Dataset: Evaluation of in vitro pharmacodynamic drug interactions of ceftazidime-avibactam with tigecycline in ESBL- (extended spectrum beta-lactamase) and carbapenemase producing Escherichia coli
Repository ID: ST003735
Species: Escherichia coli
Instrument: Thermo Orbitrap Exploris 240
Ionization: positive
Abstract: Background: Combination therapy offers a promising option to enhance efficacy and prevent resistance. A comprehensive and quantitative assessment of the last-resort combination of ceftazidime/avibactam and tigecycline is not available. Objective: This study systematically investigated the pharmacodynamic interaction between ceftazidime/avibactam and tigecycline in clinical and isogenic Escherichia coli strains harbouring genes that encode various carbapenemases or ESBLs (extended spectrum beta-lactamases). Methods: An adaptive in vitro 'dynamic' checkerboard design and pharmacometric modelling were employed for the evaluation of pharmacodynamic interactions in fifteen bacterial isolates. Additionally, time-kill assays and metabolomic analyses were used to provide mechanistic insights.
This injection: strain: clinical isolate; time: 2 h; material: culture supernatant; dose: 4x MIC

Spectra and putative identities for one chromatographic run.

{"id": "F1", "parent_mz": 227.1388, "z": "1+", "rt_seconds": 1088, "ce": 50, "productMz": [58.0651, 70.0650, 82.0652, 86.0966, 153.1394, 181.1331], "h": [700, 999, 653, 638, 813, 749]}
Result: Ion C11H19N2O3+, likely [M+H]+ of C11H18N2O3; structure open. Likely class: Carboxylic acids and derivatives.
Chance of each structure for C11H18N2O3 [M+H]+: cyclo(L-Leu-L-4-Hyp), CC(C)CC1NC(=O)C2CC(O)CN2C1=O 0.12; CC(C)CC1NC(=O)C2C(O)CCN2C1=O 0.10; CCC(C)C1NC(=O)C2C(O)CCN2C1=O 0.07; CCC(C)C1NC(=O)C2CCC(O)N2C1=O 0.04; Staphyloamide A, CCC(C)C1NC(=O)C2(O)CCCN2C1=O 0.04; not listed 0.63
Peak formulas, by exact mass: m/z 58.0651 C3H8N+; m/z 70.0650 C4H8N+; m/z 82.0652 C5H8N+; m/z 86.0966 C5H12N+; m/z 153.1394 C9H17N2+; m/z 181.1331 C10H17N2O+

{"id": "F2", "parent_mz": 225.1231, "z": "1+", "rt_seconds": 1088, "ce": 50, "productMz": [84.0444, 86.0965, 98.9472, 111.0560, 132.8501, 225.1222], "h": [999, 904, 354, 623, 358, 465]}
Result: Composition C11H17N2O3+; not identified further. Likely class: Carboxylic acids and derivatives.
Chance of each structure: Pyroglutamylleucine, CC(C)CC(NC(=O)C1CCC(=O)N1)C(=O)O as [M+H-H2O]+ 0.22; C=CCCN(C(=O)OCC)C1=CC(=O)NC1 as [M+H]+ 0.07; not listed 0.71
Peak formulas, by exact mass: m/z 84.0444 C4H6NO+; m/z 86.0965 C5H12N+; m/z 111.0560 C5H7N2O+; m/z 225.1222 C11H17N2O3+ precursor

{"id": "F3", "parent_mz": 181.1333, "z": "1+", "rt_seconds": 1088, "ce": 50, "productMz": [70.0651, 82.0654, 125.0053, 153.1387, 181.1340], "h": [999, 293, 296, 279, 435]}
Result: Ion C10H17N2O+, likely [M+H]+ of C10H16N2O; structure open.
Peak formulas, by exact mass: m/z 70.0651 C4H8N+; m/z 82.0654 C5H8N+; m/z 153.1387 C9H17N2+; m/z 181.1340 C10H17N2O+ precursor

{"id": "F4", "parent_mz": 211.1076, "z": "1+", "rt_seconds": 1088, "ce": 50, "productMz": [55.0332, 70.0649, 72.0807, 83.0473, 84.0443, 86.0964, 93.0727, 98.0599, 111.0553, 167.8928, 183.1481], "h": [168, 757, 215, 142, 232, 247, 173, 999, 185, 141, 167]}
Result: Composition C10H15N2O3+; not identified further.
Chance of each structure for C10H14N2O3 [M+H]+: Cyclic-Pro-hyp, O=C1C2CC(O)CN2C(=O)C2CCCN12 0.10; not listed 0.90
Peak formulas, by exact mass: m/z 70.0649 C4H8N+; m/z 72.0807 C4H10N+; m/z 84.0443 C4H6NO+; m/z 86.0964 C5H12N+; m/z 98.0599 C5H8NO+; m/z 111.0553 C5H7N2O+

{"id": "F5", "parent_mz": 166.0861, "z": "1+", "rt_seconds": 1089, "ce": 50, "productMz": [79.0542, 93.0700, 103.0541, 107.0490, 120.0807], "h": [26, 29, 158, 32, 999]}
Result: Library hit: Phenylalanine; C9H11NO2; [M+H]+; NC(Cc1ccccc1)C(=O)O. (Organic acids and derivatives > Carboxylic acids and derivatives).
Peak formulas, by exact mass: m/z 79.0542 C6H7+; m/z 93.0700 C7H9+; m/z 103.0541 C8H7+; m/z 107.0490 C7H7O+; m/z 120.0807 C8H10N+
